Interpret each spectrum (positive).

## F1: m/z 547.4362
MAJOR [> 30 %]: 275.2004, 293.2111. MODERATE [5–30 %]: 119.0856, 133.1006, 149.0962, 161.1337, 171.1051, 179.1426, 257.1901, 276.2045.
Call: Ion formula C34H59O5+; adduct and structure open. Eluted at 10.7 min.
Fragment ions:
293.2111 C18H29O3+
275.2004 C18H27O2+
257.1901 C18H25O+
179.1426 C12H19O+
149.0962 C10H13O+
133.1006 C10H13+
119.0856 C9H11+

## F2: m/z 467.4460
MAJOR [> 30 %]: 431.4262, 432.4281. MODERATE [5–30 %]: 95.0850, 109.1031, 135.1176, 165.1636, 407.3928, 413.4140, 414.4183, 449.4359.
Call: Ion formula C30H59O3+; adduct and structure open. Eluted at 11.3 min.
Fragment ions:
449.4359 C30H57O2+
431.4262 C30H55O+
413.4140 C30H53+
165.1636 C12H21+
135.1176 C10H15+
95.0850 C7H11+

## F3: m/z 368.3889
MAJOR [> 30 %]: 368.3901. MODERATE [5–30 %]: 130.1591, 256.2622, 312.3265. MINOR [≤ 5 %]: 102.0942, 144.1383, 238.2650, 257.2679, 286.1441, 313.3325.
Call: Likely formula C24H49NO ([M+H]+, ion C24H50NO+). Class: Fatty Acyls. Eluted at 11.4 min.
Fragment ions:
368.3901 C24H50NO+ (precursor)
312.3265 C20H42NO+
256.2622 C16H34NO+
144.1383 C8H18NO+
130.1591 C8H20N+
Ranked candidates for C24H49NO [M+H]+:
N,N-dibutylhexadecanamide, CCCCCCCCCCCCCCCC(=O)N(CCCC)CCCC 0.29
CCCCCCCCCCCCCCCC(=O)N(CC(C)C)CC(C)C (in silico) 0.10
none of these 0.61

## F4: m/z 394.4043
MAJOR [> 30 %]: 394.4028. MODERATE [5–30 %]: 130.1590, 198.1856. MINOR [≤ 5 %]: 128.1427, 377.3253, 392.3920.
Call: Ion formula C26H52NO+; adduct and structure open. Eluted at 11.6 min.
Fragment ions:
394.4028 C26H52NO+ (precursor)
198.1856 C12H24NO+
130.1590 C8H20N+
128.1427 C8H18N+
Ranked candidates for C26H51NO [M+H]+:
N,N-dibutyloctadec-9-enamide, CCCCCCCCC=CCCCCCCCC(=O)N(CCCC)CCCC 0.35
N-octyloctadec-9-enamide, CCCCCCCCC=CCCCCCCCC(=O)NCCCCCCCC 0.07
N,N-dibutyloctadec-2-enamide, CCCCCCCCCCCCCCCC=CC(=O)N(CCCC)CCCC 0.06
none of these 0.52

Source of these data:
Organism or sample type: Cyanobacteria
Acquired on: maXis
Project: Cyanobacteria Plate 32 33 34
